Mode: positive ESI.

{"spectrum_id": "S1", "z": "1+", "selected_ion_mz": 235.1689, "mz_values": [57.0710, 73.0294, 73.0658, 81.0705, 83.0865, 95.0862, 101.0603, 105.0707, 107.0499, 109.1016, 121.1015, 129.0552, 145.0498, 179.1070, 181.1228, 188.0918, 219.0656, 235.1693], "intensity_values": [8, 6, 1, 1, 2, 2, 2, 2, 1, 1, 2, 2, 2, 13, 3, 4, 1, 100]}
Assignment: Composition C15H23O2+; not identified further. Estimated probability 1.00. Elutes at 13.8 min.
Assigned peaks: 235.1693 C15H23O2+ (precursor); 181.1228 C11H17O2+ loss of C4H6; 179.1070 C11H15O2+ loss of C4H8; 121.1015 C9H13+ loss of C6H10O2; 109.1016 C8H13+ loss of C7H10O2; 107.0499 C7H7O+ loss of C8H16O; 105.0707 C8H9+ loss of C7H14O2; 101.0603 C5H9O2+ loss of C10H14; 95.0862 C7H11+ loss of C8H12O2; 83.0865 C6H11+ loss of C9H12O2; 81.0705 C6H9+ loss of C9H14O2; 73.0658 C4H9O+ loss of C11H14O; 73.0294 C3H5O2+ loss of C12H18; 57.0710 C4H9+ loss of C11H14O2

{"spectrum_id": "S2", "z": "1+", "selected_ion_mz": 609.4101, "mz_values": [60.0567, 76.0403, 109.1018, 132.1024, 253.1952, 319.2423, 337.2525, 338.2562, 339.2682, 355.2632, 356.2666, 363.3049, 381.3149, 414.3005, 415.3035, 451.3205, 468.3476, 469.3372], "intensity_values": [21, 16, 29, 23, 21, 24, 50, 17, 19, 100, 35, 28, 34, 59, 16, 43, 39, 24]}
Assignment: Composition C33H57N2O8+; not identified further. Class: Steroids and steroid derivatives. Estimated probability 0.97. Elutes at 13.9 min.
Assigned peaks: 468.3476 C30H46NO3+ loss of C3H11NO5; 451.3205 C30H43O3+ loss of C3H14N2O5; 414.3005 C26H40NO3+ loss of C7H17NO5; 381.3149 C27H41O+; 355.2632 C24H35O2+; 339.2682 C24H35O+; 319.2423 C24H31+; 253.1952 C19H25+; 132.1024 C6H14NO2+; 109.1018 C8H13+; 76.0403 C2H6NO2+

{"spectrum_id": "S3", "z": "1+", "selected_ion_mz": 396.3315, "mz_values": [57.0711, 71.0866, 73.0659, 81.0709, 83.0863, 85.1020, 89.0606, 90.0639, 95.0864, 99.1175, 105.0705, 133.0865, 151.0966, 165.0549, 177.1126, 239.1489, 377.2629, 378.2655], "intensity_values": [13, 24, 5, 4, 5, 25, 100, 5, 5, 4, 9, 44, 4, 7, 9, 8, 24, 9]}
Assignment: Likely formula C20H42O6 ([M+NH4]+, ion C20H46NO6+). Estimated probability 0.99. Elutes at 13.9 min.
Assigned peaks: 239.1489 C10H23O6+ loss of C10H23N; 177.1126 C8H17O4+; 151.0966 C6H15O4+; 133.0865 C6H13O3+; 105.0705 C8H9+; 95.0864 C7H11+; 89.0606 C4H9O2+; 85.1020 C6H13+; 83.0863 C6H11+; 73.0659 C4H9O+; 71.0866 C5H11+; 57.0711 C4H9+
Possible structures for C20H42O6 [M+NH4]+ (probability): 0.28 2-[2-[2-[2-(2-decoxyethoxy)ethoxy]ethoxy]ethoxy]ethanol, CCCCCCCCCCOCCOCCOCCOCCOCCO; 0.04 CCCCCCC(C)CCOCCOCCOCCOCCOCCO; 0.04 CCCCCCCC(C)COCCOCCOCCOCCOCCO; 0.64 something else

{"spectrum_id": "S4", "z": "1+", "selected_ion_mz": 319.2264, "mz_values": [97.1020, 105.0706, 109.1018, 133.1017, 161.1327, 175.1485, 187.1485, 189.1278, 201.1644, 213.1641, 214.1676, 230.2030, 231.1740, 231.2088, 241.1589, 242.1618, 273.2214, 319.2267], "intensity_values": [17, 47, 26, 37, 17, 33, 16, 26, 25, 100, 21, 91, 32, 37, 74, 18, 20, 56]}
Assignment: Composition C20H31O3+; not identified further. Estimated probability 1.00. Elutes at 14.0 min.
Assigned peaks: 319.2267 C20H31O3+ (precursor); 273.2214 C19H29O+ loss of CH2O2; 241.1589 C17H21O+ loss of C3H10O2; 230.2030 C17H26+•; 213.1641 C16H21+ loss of C4H10O3; 201.1644 C15H21+ loss of C5H10O3; 189.1278 C13H17O+ loss of C7H14O2; 187.1485 C14H19+ loss of C6H12O3; 175.1485 C13H19+ loss of C7H12O3; 161.1327 C12H17+ loss of C8H14O3; 133.1017 C10H13+ loss of C10H18O3; 109.1018 C8H13+; 105.0706 C8H9+; 97.1020 C7H13+

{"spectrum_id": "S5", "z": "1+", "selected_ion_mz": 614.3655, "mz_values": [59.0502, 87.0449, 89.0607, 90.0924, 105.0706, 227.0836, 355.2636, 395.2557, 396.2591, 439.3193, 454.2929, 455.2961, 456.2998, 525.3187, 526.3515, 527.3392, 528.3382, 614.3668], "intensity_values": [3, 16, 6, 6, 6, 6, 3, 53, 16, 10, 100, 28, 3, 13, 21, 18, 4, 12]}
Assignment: Composition C30H57KNO9+; not identified further. Another ion of the same compound would help confirm this. Estimated probability 0.92. Elutes at 14.0 min.
Assigned peaks: 614.3668 C30H57KNO9+ (precursor); 526.3515 C27H53KNO6+ loss of C3H4O3; 525.3187 C27H50KO7+ loss of C3H7NO2; 454.2929 C23H45KNO5+ loss of C7H12O4; 439.3193 C24H48KO4+ loss of C6H9NO5; 395.2557 C21H40KO4+; 227.0836 C13H16KO+; 105.0706 C8H9+; 90.0924 C4H12NO+; 89.0607 C4H9O2+; 87.0449 C4H7O2+

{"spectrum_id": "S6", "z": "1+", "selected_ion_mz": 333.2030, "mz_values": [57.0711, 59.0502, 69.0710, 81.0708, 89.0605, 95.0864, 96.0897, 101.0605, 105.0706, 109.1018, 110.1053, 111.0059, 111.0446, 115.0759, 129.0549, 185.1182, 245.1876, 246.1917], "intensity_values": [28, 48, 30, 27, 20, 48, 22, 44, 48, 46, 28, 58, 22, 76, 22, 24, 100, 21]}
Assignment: Likely formula C18H30O4 ([M+Na]+, ion C18H30NaO4+). Estimated probability 0.93. Elutes at 14.0 min.
Assigned peaks: 245.1876 C15H26NaO+ loss of C3H4O3; 185.1182 C10H17O3+ loss of C8H13NaO; 129.0549 C6H9O3+; 115.0759 C6H11O2+; 111.0446 C6H7O2+; 111.0059 C3H4NaO3+; 109.1018 C8H13+; 105.0706 C8H9+; 101.0605 C5H9O2+; 95.0864 C7H11+; 81.0708 C6H9+; 69.0710 C5H9+; 59.0502 C3H7O+; 57.0711 C4H9+

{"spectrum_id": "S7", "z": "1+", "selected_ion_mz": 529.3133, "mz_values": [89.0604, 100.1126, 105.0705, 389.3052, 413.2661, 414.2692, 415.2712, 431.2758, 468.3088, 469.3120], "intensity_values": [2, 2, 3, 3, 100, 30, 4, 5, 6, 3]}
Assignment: Likely formula C29H46O7 ([M+Na]+, ion C29H46NaO7+). Estimated probability 0.94. Elutes at 14.0 min.
Assigned peaks: 413.2661 C24H38NaO4+ loss of C5H8O3

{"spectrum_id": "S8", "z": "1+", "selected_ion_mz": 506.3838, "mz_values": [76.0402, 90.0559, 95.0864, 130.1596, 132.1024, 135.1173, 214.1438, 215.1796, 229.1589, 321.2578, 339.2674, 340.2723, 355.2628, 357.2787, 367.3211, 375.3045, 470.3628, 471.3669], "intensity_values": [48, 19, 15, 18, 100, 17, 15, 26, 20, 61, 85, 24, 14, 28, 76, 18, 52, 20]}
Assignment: Likely formula C30H51NO5 ([M+H]+, ion C30H52NO5+). Class: Steroids and steroid derivatives. Estimated probability 0.99. Elutes at 14.0 min.
Assigned peaks: 470.3628 C30H48NO3+ loss of 2 H2O; 375.3045 C28H39+ loss of C2H13NO5; 367.3211 C23H43O3+ loss of C7H9NO2; 357.2787 C24H37O2+ loss of C6H15NO3; 229.1589 C16H21O+; 215.1796 C16H23+; 214.1438 C11H20NO3+; 135.1173 C10H15+; 132.1024 C6H14NO2+; 130.1596 C8H20N+; 95.0864 C7H11+; 90.0559 C3H8NO2+; 76.0402 C2H6NO2+

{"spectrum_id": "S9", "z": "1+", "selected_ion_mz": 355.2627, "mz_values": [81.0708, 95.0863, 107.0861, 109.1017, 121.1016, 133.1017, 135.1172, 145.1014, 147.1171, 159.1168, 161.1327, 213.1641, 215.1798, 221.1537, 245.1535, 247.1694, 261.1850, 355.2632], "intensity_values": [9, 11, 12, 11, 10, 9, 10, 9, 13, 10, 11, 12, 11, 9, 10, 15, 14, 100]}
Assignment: Level 3: related to the [M+H-2H2O]+ ion of ChenoDeoxyCholic acid, CC(CCC(=O)O)C1CCC2C3C(O)CC4CC(O)CCC4(C)C3CCC12C, with -H2 (-2.0157 Da). That gives C24H35O2+. The scaffold is a hypothesis. Elutes at 14.0 min.
Assigned peaks: 355.2632 C24H35O2+ (precursor); 261.1850 C17H25O2+ loss of C7H10; 247.1694 C16H23O2+ loss of C8H12; 245.1535 C16H21O2+ loss of C8H14; 221.1537 C14H21O2+ loss of C10H14; 215.1798 C16H23+ loss of C8H12O2; 213.1641 C16H21+ loss of C8H14O2; 161.1327 C12H17+ loss of C12H18O2; 159.1168 C12H15+ loss of C12H20O2; 147.1171 C11H15+; 145.1014 C11H13+; 135.1172 C10H15+; 133.1017 C10H13+; 121.1016 C9H13+; 109.1017 C8H13+; 107.0861 C8H11+; 95.0863 C7H11+; 81.0708 C6H9+

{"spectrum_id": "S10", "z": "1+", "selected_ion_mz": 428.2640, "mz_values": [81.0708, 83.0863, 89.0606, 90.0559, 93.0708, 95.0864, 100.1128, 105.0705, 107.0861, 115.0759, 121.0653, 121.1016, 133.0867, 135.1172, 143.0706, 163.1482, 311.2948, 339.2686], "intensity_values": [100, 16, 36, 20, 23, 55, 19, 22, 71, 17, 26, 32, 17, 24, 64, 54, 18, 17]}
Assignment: Composition C22H38NO7+; not identified further. Estimated probability 0.95. Elutes at 14.1 min.
Assigned peaks: 163.1482 C12H19+; 135.1172 C10H15+; 133.0867 C6H13O3+; 121.1016 C9H13+; 121.0653 C8H9O+; 115.0759 C6H11O2+; 107.0861 C8H11+; 105.0705 C8H9+; 95.0864 C7H11+; 93.0708 C7H9+; 89.0606 C4H9O2+; 83.0863 C6H11+; 81.0708 C6H9+

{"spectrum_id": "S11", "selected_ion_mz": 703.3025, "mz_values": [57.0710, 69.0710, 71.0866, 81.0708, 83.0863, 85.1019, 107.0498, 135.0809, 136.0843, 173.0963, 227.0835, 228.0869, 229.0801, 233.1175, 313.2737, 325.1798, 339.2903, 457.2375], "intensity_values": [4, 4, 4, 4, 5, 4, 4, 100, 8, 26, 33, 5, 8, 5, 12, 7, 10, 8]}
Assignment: Unassigned. Elutes at 14.1 min.

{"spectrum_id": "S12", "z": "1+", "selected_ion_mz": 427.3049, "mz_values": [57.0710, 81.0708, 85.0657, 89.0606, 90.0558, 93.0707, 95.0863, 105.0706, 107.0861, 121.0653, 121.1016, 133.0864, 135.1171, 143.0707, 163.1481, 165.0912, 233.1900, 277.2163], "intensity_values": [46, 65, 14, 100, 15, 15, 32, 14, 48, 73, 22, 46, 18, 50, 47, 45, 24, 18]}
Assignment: Likely formula C24H42O6 ([M+H]+, ion C24H43O6+). Estimated probability 0.91. Elutes at 14.1 min.
Assigned peaks: 277.2163 C18H29O2+ loss of C6H14O4; 233.1900 C16H25O+ loss of C8H18O5; 165.0912 C10H13O2+; 163.1481 C12H19+; 135.1171 C10H15+; 121.1016 C9H13+; 121.0653 C8H9O+; 107.0861 C8H11+; 105.0706 C8H9+; 95.0863 C7H11+; 93.0707 C7H9+; 85.0657 C5H9O+; 81.0708 C6H9+; 57.0710 C4H9+
Possible structures for C24H42O6 [M+H]+ (probability): 0.43 CC(C)(C)CC(C)(C)c1ccc(OCCOCCOCCOCCOCCO)cc1; 0.57 something else

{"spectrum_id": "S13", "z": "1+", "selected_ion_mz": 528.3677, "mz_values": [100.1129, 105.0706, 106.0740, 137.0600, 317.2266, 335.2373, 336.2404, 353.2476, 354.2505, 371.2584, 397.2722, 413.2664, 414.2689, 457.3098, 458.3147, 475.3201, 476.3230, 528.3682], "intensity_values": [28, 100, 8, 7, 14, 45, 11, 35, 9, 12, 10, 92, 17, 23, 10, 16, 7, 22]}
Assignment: Composition C32H50NO5+; not identified further. Class: Steroids and steroid derivatives. Estimated probability 0.99. Elutes at 14.1 min.
Assigned peaks: 528.3682 C32H50NO5+ (precursor); 475.3201 C32H43O3+ loss of 2 H2O + NH3; 457.3098 C32H41O2+ loss of H9NO3; 371.2584 C24H35O3+ loss of C8H15NO2; 353.2476 C24H33O2+ loss of C8H17NO3; 335.2373 C24H31O+ loss of C8H19NO4; 137.0600 C8H9O2+; 105.0706 C8H9+

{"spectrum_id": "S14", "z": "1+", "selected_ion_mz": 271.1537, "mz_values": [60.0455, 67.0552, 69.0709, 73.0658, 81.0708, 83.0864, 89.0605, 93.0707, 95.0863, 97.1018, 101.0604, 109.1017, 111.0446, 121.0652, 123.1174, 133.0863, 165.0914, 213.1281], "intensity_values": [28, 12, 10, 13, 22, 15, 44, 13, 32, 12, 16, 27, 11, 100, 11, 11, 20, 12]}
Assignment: Composition C14H23O5+; not identified further. Possibly formed in the source. Estimated probability 0.97. Elutes at 14.2 min.
Assigned peaks: 165.0914 C10H13O2+ loss of C4H10O3; 133.0863 C6H13O3+ loss of C8H10O2; 123.1174 C9H15+ loss of C5H8O5; 121.0652 C8H9O+ loss of C6H14O4; 111.0446 C6H7O2+ loss of C8H16O3; 109.1017 C8H13+ loss of C6H10O5; 101.0604 C5H9O2+ loss of C9H14O3; 97.1018 C7H13+ loss of C7H10O5; 95.0863 C7H11+ loss of C7H12O5; 93.0707 C7H9+ loss of C7H14O5; 89.0605 C4H9O2+ loss of C10H14O3; 83.0864 C6H11+ loss of C8H12O5; 81.0708 C6H9+ loss of C8H14O5; 73.0658 C4H9O+ loss of C10H14O4; 69.0709 C5H9+; 67.0552 C5H7+

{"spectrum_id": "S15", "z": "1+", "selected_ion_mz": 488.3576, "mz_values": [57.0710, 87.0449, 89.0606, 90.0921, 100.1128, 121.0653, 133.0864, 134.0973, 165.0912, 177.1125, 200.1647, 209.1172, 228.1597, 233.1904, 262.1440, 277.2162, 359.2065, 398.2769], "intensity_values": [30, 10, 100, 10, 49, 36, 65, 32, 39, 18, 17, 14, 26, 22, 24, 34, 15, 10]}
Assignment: Composition C26H50NO7+; not identified further. Class: Benzene and substituted derivatives. Estimated probability 0.99. Elutes at 14.2 min.
Assigned peaks: 359.2065 C18H31O7+ loss of C8H19N; 262.1440 C15H20NO3+; 233.1904 C16H25O+; 228.1597 C12H22NO3+; 209.1172 C12H17O3+; 200.1647 C11H22NO2+; 165.0912 C10H13O2+; 121.0653 C8H9O+; 87.0449 C4H7O2+; 57.0710 C4H9+

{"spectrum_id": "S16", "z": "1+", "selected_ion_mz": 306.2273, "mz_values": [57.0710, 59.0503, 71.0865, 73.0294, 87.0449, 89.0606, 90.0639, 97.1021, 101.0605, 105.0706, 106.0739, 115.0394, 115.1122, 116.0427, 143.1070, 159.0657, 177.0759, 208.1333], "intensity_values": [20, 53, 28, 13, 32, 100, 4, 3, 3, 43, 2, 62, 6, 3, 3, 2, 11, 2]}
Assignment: Likely formula C15H28O5 ([M+NH4]+, ion C15H32NO5+). Estimated probability 0.92. Elutes at 14.2 min.
Assigned peaks: 177.0759 C7H13O5+ loss of C8H19N; 115.1122 C7H15O+ loss of C8H17NO4; 115.0394 C5H7O3+ loss of C10H25NO2; 105.0706 C8H9+; 89.0606 C4H9O2+; 87.0449 C4H7O2+; 73.0294 C3H5O2+; 71.0865 C5H11+; 59.0503 C3H7O+; 57.0710 C4H9+

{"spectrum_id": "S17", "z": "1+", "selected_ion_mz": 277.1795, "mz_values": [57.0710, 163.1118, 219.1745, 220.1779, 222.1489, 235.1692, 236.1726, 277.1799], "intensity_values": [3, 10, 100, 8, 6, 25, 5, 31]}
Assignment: Composition C17H25O3+; not identified further. Estimated probability 0.90. Elutes at 14.3 min.
Assigned peaks: 277.1799 C17H25O3+ (precursor); 235.1692 C15H23O2+ loss of C2H2O; 219.1745 C15H23O+ loss of C2H2O2; 163.1118 C11H15O+ loss of C6H10O2

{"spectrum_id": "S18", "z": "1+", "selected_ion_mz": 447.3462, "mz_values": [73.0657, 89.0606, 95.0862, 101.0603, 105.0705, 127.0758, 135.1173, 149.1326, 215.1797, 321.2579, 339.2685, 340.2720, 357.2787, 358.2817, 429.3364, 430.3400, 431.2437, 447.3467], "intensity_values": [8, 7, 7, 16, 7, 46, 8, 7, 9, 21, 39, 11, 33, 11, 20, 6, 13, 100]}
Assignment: Composition C28H47O4+; not identified further. Class: Steroids and steroid derivatives. Estimated probability 1.00. Elutes at 14.3 min.
Assigned peaks: 447.3467 C28H47O4+ (precursor); 429.3364 C28H45O3+ loss of H2O; 357.2787 C24H37O2+ loss of C4H10O2; 215.1797 C16H23+; 149.1326 C11H17+; 135.1173 C10H15+; 127.0758 C7H11O2+; 105.0705 C8H9+; 101.0603 C5H9O2+; 95.0862 C7H11+; 73.0657 C4H9O+

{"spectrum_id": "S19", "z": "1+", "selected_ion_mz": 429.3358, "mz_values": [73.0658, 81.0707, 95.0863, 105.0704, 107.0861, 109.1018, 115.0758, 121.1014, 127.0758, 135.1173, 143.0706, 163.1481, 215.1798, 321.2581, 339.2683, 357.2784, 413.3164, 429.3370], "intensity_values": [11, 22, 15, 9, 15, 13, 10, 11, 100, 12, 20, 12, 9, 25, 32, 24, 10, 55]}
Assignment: Composition C28H45O3+; not identified further. Estimated probability 1.00. Elutes at 14.3 min.
Assigned peaks: 429.3370 C28H45O3+ (precursor); 357.2784 C24H37O2+ loss of C4H8O; 339.2683 C24H35O+ loss of C4H10O2; 215.1798 C16H23+; 163.1481 C12H19+; 135.1173 C10H15+; 127.0758 C7H11O2+; 121.1014 C9H13+; 115.0758 C6H11O2+; 109.1018 C8H13+; 107.0861 C8H11+; 105.0704 C8H9+; 95.0863 C7H11+; 81.0707 C6H9+; 73.0658 C4H9O+

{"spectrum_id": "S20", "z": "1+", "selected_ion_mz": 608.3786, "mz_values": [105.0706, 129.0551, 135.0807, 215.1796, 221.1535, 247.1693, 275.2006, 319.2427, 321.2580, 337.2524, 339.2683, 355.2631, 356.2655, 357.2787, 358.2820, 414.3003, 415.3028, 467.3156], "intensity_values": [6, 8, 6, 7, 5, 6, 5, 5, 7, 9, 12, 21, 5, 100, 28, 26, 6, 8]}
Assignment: Likely formula C33H53NO9 ([M+H]+, ion C33H54NO9+). Class: Steroids and steroid derivatives. Estimated probability 0.94. Elutes at 14.3 min.
Assigned peaks: 467.3156 C30H43O4+ loss of C3H11NO5; 414.3003 C26H40NO3+ loss of C7H14O6; 357.2787 C24H37O2+; 355.2631 C24H35O2+; 339.2683 C24H35O+; 337.2524 C24H33O+; 321.2580 C24H33+; 319.2427 C24H31+; 275.2006 C18H27O2+; 247.1693 C16H23O2+; 221.1535 C14H21O2+; 215.1796 C16H23+; 135.0807 C9H11O+; 129.0551 C6H9O3+; 105.0706 C8H9+

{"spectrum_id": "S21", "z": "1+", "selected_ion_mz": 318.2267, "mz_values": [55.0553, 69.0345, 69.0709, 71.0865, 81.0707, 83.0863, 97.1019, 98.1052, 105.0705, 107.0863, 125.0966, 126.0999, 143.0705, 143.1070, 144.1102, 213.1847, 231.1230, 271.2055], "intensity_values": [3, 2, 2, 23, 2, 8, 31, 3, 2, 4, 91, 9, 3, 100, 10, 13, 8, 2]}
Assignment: Likely formula C16H28O5 ([M+NH4]+, ion C16H32NO5+). Estimated probability 0.96. Elutes at 14.3 min.
Assigned peaks: 231.1230 C11H19O5+ loss of C5H13N; 213.1847 C13H25O2+ loss of C3H7NO3; 143.1070 C8H15O2+ loss of C8H17NO3; 125.0966 C8H13O+ loss of C8H19NO4; 97.1019 C7H13+; 83.0863 C6H11+; 71.0865 C5H11+

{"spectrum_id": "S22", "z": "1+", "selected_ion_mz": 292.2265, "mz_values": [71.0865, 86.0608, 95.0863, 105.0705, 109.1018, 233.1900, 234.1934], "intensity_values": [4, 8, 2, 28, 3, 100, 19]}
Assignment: Composition C18H30NO2+; not identified further. Estimated probability 0.99. Elutes at 14.4 min.
Assigned peaks: 233.1900 C16H25O+ loss of C2H5NO; 105.0705 C8H9+ loss of C10H21NO2; 86.0608 C4H8NO+; 71.0865 C5H11+

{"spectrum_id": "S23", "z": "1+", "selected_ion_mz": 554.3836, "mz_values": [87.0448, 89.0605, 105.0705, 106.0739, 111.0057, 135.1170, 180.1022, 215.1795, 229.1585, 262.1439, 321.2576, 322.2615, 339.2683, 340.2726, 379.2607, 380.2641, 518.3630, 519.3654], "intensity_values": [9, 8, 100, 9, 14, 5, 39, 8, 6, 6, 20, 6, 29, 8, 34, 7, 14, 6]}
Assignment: Likely formula C34H51NO5 ([M+H]+, ion C34H52NO5+). Class: Steroids and steroid derivatives. Estimated probability 0.90. Elutes at 14.5 min.
Assigned peaks: 518.3630 C34H48NO3+ loss of 2 H2O; 339.2683 C24H35O+; 321.2576 C24H33+; 262.1439 C15H20NO3+; 229.1585 C16H21O+; 215.1795 C16H23+; 180.1022 C10H14NO2+; 135.1170 C10H15+; 105.0705 C8H9+; 87.0448 C4H7O2+
Possible structures for C34H51NO5 [M+H]+ (probability): 0.11 CC(CCC(=O)NCC(=O)OCCc1ccccc1)C1CCC2C3CCC4CC(O)CCC4(C)C3CC(O)C12C (in silico); 0.03 CC(CCC(=O)NCC(=O)OCCc1ccccc1)C1CCC2C3C(O)CC4CCCCC4(C)C3CC(O)C12C (in silico); 0.86 something else

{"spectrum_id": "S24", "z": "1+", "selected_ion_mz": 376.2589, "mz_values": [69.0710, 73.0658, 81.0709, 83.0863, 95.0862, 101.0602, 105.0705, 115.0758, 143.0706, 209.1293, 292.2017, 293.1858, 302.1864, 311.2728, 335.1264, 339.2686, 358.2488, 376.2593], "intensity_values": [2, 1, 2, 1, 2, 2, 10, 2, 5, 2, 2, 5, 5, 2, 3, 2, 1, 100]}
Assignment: Ion formula probably C21H34N3O3+. Estimated probability 0.82. Elutes at 14.5 min.
Assigned peaks: 376.2593 C21H34N3O3+ (precursor); 358.2488 C21H32N3O2+ loss of H2O; 302.1864 C17H24N3O2+ loss of C4H10O; 293.1858 C16H25N2O3+ loss of C5H9N; 292.2017 C16H26N3O2+ loss of C5H8O; 209.1293 C11H17N2O2+ loss of C10H17NO; 115.0758 C6H11O2+; 105.0705 C8H9+; 101.0602 C5H9O2+; 95.0862 C7H11+; 83.0863 C6H11+; 81.0709 C6H9+; 73.0658 C4H9O+; 69.0710 C5H9+

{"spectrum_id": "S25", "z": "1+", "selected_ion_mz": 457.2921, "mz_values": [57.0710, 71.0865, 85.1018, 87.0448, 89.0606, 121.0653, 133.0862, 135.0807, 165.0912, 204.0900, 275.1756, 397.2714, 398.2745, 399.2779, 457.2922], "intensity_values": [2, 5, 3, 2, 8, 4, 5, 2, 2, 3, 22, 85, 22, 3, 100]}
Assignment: Likely formula C26H42O5 ([M+Na]+, ion C26H42NaO5+). Estimated probability 0.94. Elutes at 14.8 min.
Assigned peaks: 457.2922 C26H42NaO5+ (precursor); 397.2714 C24H38NaO3+ loss of C2H4O2; 121.0653 C8H9O+; 71.0865 C5H11+

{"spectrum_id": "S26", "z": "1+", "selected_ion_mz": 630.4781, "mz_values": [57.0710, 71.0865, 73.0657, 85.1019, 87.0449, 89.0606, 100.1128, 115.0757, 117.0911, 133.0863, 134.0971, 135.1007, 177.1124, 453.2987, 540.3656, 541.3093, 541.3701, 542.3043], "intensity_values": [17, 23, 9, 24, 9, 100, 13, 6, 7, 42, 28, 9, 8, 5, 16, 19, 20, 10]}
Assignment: Composition C31H68NO11+; not identified further. Class: Organooxygen compounds. Estimated probability 1.00. Elutes at 14.8 min.
Assigned peaks: 177.1124 C8H17O4+; 133.0863 C6H13O3+; 117.0911 C6H13O2+; 115.0757 C6H11O2+; 89.0606 C4H9O2+; 87.0449 C4H7O2+; 85.1019 C6H13+; 73.0657 C4H9O+; 71.0865 C5H11+; 57.0710 C4H9+

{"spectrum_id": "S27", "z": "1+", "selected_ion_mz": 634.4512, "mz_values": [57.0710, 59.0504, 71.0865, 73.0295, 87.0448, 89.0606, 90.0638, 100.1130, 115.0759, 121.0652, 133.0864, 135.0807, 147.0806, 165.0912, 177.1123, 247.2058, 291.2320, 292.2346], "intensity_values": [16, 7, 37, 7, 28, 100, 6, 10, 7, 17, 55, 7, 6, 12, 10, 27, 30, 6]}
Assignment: [M+NH4]+ of C33H60O10: Nonoxynol-9, CCCCCCCCCc1ccc(OCCOCCOCCOCCOCCOCCOCCOCCOCCO)cc1, or an isomer much like it. Estimated probability 1.00. Elutes at 14.8 min.
Assigned peaks: 291.2320 C19H31O2+; 247.2058 C17H27O+; 177.1123 C8H17O4+; 165.0912 C10H13O2+; 147.0806 C10H11O+; 135.0807 C9H11O+; 133.0864 C6H13O3+; 121.0652 C8H9O+; 115.0759 C6H11O2+; 89.0606 C4H9O2+; 87.0448 C4H7O2+; 73.0295 C3H5O2+; 71.0865 C5H11+; 57.0710 C4H9+
Possible structures for C33H60O10 [M+NH4]+ (probability): 0.23 Nonoxynol-9, CCCCCCCCCc1ccc(OCCOCCOCCOCCOCCOCCOCCOCCOCCO)cc1; 0.77 something else

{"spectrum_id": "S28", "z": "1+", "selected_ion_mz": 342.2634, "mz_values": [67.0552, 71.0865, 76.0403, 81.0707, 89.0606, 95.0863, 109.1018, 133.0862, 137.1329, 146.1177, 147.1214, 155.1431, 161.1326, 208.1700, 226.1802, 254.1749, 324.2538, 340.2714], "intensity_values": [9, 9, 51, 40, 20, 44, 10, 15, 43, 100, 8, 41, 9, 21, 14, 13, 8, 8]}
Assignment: Composition C19H36NO4+; not identified further. Class: Carboxylic acids and derivatives. Estimated probability 0.99. Elutes at 14.8 min.
Assigned peaks: 324.2538 C19H34NO3+ loss of H2O; 254.1749 C14H24NO3+ loss of C5H12O; 226.1802 C13H24NO2+ loss of C6H12O2; 208.1700 C13H22NO+ loss of C6H14O3; 161.1326 C12H17+ loss of C7H19NO4; 155.1431 C10H19O+ loss of C9H17NO3; 146.1177 C7H16NO2+ loss of C12H20O2; 137.1329 C10H17+; 109.1018 C8H13+; 95.0863 C7H11+; 81.0707 C6H9+; 76.0403 C2H6NO2+; 71.0865 C5H11+; 67.0552 C5H7+

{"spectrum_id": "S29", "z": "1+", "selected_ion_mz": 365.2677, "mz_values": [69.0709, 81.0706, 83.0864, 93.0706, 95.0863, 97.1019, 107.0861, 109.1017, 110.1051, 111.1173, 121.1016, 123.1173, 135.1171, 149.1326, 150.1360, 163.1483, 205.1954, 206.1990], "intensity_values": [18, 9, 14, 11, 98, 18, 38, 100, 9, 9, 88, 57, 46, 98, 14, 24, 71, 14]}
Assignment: Likely formula C22H36O4 ([M+H]+, ion C22H37O4+). Estimated probability 0.96. Elutes at 14.9 min.
Assigned peaks: 205.1954 C15H25+ loss of C7H12O4; 163.1483 C12H19+; 149.1326 C11H17+; 135.1171 C10H15+; 123.1173 C9H15+; 121.1016 C9H13+; 111.1173 C8H15+; 109.1017 C8H13+; 107.0861 C8H11+; 97.1019 C7H13+; 95.0863 C7H11+; 93.0706 C7H9+; 83.0864 C6H11+; 81.0706 C6H9+; 69.0709 C5H9+

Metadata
Organism or sample type: Fusarium fujikuroi
MS platform: Q Exactive
Treatment: conditioned medium of R. solanacearum GMI1000 (ralsolamycin producer)
Medium: high-nitrogen ICI medium (60 mM NH4NO3)
Material: culture extract
Data set: Fusarium
Accession: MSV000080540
